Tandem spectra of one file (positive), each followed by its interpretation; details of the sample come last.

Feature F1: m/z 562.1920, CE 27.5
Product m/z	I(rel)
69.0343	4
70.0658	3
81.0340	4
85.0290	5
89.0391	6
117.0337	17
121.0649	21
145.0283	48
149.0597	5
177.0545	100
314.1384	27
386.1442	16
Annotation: Likely formula C27H31NO12 ([M+H]+, ion C27H32NO12+). Confidence 0.97.

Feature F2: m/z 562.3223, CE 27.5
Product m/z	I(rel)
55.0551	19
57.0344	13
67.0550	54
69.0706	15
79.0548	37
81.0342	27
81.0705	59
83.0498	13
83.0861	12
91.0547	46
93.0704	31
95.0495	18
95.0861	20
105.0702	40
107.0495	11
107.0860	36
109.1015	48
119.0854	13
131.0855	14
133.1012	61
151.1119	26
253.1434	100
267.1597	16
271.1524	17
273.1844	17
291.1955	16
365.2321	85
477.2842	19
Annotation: Assigned ions: 365.2321 C21H33O5+, 253.1434 C14H21O4+, 133.1012 C10H13+, 81.0705 C6H9+. Likely formula C27H44O11 ([M+NH4]+, ion C27H48NO11+). Confidence 0.99.

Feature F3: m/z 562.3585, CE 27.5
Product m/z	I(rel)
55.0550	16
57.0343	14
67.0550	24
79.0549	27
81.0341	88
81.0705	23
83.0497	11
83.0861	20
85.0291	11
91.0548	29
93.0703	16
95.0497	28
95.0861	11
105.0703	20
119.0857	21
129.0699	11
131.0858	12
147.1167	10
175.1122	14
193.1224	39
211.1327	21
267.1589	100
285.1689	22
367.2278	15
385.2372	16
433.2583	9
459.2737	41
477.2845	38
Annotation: Fragments: 477.2845 C27H41O7+, 459.2737 C27H39O6+, 267.1589 C15H23O4+, 193.1224 C12H17O2+, 91.0548 C7H7+, 81.0341 C5H5O+. Likely formula C28H48O10 ([M+NH4]+, ion C28H52NO10+). Confidence 0.98.

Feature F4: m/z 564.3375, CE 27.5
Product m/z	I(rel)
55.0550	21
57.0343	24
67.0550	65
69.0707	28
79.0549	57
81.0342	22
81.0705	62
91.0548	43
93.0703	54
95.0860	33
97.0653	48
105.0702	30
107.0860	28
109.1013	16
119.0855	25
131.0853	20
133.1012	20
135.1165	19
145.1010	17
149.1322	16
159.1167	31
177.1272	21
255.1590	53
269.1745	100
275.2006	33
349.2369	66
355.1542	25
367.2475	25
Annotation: Likely formula C27H46O11 ([M+NH4]+, ion C27H50NO11+). Confidence 0.95.

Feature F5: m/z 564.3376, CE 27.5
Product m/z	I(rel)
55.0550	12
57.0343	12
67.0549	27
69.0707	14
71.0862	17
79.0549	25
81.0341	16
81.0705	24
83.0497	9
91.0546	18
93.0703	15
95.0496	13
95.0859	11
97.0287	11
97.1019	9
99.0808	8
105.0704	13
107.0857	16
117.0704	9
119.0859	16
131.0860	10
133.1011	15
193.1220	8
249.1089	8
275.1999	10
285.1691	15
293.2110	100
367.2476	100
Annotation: Likely formula C27H46O11 ([M+NH4]+, ion C27H50NO11+). Confidence 0.97.

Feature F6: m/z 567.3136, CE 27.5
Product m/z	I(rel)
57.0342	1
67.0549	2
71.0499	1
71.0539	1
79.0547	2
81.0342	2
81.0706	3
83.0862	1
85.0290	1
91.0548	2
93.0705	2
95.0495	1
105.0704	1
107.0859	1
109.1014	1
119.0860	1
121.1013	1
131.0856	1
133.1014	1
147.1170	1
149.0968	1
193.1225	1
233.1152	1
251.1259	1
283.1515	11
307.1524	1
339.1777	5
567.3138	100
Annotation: Likely formula C28H48O10 ([M+Na]+, ion C28H48NaO10+). Confidence 0.94.

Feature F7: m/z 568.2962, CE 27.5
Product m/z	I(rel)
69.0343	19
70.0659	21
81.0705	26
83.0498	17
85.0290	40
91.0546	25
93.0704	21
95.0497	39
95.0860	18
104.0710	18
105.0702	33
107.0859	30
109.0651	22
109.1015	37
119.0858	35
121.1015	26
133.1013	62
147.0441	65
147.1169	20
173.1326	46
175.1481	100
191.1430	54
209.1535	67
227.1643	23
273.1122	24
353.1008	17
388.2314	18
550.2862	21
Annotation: Peaks explained: 209.1535 C13H21O2+, 175.1481 C13H19+, 147.0441 C9H7O2+. Ion formula C25H46NO13+; adduct and structure open. Confidence 1.00.

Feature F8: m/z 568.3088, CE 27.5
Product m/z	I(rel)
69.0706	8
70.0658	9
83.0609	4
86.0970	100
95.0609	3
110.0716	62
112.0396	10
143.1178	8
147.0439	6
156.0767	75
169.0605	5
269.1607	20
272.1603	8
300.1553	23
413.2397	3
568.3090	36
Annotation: Likely formula C25H41N7O8 ([M+H]+, ion C25H42N7O8+). Class: Polypeptides. Confidence 0.96.

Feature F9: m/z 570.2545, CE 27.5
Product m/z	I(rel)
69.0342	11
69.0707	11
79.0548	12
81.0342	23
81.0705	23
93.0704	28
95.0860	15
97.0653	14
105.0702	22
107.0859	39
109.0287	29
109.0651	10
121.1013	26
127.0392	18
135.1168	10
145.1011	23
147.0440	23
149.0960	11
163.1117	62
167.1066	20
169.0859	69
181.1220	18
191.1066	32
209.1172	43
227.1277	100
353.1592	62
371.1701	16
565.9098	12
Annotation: Fragments: 353.1592 C18H25O7+, 227.1277 C12H19O4+, 169.0859 C9H13O3+, 163.1117 C11H15O+. Likely formula C27H36O12 ([M+NH4]+, ion C27H40NO12+). Confidence 0.99.

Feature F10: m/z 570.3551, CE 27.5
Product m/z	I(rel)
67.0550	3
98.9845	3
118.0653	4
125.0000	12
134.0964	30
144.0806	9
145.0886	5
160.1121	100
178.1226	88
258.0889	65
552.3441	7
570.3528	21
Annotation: Peaks explained: 258.0889 C11H17NO4P+, 178.1226 C11H16NO+, 160.1121 C11H14N+. Best ion formula, uncertain: C30H53NO7P+. Confidence 0.56.

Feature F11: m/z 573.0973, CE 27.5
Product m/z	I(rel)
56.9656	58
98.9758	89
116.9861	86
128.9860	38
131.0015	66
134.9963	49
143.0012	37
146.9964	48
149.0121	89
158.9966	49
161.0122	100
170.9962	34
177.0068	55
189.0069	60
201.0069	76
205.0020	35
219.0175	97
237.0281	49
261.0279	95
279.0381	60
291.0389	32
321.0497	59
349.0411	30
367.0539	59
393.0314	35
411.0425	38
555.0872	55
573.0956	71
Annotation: No annotation.

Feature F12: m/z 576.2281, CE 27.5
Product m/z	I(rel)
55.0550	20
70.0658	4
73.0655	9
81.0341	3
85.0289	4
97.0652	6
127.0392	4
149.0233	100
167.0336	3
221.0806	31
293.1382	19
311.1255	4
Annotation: Likely formula C25H34O14 ([M+NH4]+, ion C25H38NO14+). Confidence 0.93.

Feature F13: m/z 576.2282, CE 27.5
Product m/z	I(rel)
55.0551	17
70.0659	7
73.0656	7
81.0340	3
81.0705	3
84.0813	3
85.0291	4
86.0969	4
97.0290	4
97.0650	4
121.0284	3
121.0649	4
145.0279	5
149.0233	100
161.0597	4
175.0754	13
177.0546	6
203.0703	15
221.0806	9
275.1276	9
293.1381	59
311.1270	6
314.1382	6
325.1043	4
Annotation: Fragments: 293.1381 C16H21O5+, 203.0703 C12H11O3+, 149.0233 C8H5O3+, 55.0551 C4H7+. Likely formula C25H34O14 ([M+NH4]+, ion C25H38NO14+). Confidence 0.93.

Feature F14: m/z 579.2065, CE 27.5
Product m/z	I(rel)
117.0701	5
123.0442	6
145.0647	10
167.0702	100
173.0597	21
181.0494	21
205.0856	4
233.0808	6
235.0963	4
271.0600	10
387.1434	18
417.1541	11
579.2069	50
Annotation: Ion formula C28H35O13+; adduct and structure open. Class: Lignan glycosides. Confidence 1.00.

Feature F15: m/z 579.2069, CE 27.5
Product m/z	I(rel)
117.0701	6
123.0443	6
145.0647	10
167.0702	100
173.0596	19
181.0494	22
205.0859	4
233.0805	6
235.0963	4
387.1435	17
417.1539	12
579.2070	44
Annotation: Ion formula C28H35O13+; adduct and structure open. Confidence 1.00.

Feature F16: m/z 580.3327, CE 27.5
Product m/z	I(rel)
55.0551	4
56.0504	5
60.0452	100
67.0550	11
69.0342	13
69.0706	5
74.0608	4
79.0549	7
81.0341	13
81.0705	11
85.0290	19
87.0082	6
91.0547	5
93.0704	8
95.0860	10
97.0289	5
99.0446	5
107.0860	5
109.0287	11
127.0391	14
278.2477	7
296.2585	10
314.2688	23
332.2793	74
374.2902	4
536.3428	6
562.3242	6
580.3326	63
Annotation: Likely formula C27H49NO12 ([M+H]+, ion C27H50NO12+). Confidence 0.98.

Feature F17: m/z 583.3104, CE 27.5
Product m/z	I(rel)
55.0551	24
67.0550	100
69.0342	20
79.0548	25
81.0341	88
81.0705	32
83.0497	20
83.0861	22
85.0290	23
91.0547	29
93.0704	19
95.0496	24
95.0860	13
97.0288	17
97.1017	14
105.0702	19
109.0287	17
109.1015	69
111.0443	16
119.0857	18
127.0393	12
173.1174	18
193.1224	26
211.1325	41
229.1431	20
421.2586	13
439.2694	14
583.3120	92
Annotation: Fragment formulas: 109.1015 C8H13+, 81.0341 C5H5O+, 67.0550 C5H7+. Ion formula C30H47O11+; adduct and structure open. Confidence 0.99.

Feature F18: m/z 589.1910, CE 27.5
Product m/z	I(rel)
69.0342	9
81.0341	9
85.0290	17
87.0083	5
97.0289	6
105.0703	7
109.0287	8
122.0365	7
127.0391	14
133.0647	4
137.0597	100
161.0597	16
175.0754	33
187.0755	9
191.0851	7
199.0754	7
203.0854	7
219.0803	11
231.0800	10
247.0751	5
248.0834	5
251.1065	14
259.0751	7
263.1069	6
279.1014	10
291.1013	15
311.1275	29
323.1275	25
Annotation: Ion formula C29H33O13+; adduct and structure open. Confidence 0.99.

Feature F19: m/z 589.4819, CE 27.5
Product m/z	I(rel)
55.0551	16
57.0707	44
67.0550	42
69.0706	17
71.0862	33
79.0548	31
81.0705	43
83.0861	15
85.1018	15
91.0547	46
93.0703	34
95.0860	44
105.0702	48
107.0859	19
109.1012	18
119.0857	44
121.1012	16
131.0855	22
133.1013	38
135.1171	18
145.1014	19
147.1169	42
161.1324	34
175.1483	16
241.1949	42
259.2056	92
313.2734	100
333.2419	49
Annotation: Fragments: 313.2734 C19H37O3+, 259.2056 C18H27O+. Likely formula C37H64O5 ([M+H]+, ion C37H65O5+). Class: Glycerolipids. Confidence 0.92.

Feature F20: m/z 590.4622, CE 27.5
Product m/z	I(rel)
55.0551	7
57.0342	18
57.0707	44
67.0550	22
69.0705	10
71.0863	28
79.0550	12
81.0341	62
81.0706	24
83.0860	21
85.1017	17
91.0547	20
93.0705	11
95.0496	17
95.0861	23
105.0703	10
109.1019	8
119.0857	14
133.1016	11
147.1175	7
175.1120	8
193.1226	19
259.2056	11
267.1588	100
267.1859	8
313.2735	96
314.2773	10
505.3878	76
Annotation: Peaks explained: 505.3878 C31H53O5+, 313.2735 C19H37O3+, 267.1588 C15H23O4+, 81.0341 C5H5O+. Likely formula C32H60O8 ([M+NH4]+, ion C32H64NO8+). Confidence 0.93.

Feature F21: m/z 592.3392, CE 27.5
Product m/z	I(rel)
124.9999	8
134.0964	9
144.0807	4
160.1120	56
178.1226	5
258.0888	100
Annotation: Formula C32H50NO7P ([M+H]+), rings plus double bonds: 9. No structure assigned.

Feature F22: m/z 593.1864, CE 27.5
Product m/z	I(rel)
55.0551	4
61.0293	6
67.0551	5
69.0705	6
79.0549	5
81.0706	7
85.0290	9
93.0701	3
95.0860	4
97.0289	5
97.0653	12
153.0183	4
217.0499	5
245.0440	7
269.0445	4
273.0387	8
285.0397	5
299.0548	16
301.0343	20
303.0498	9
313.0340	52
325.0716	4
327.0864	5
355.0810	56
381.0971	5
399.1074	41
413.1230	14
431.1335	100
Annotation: Main product ions: 431.1335 C22H23O9+, 399.1074 C21H19O8+, 355.0810 C19H15O7+, 313.0340 C16H9O7+, 301.0343 C15H9O7+, 299.0548 C16H11O6+. Ion formula C28H33O14+; adduct and structure open. Confidence 0.99.

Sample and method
Organism listed for the study: Vachellia farnesiana
Acquired on: Q Exactive
Data set: Reference metabolome of Vachellia farnesiana, several tissues, redundant spectra removed
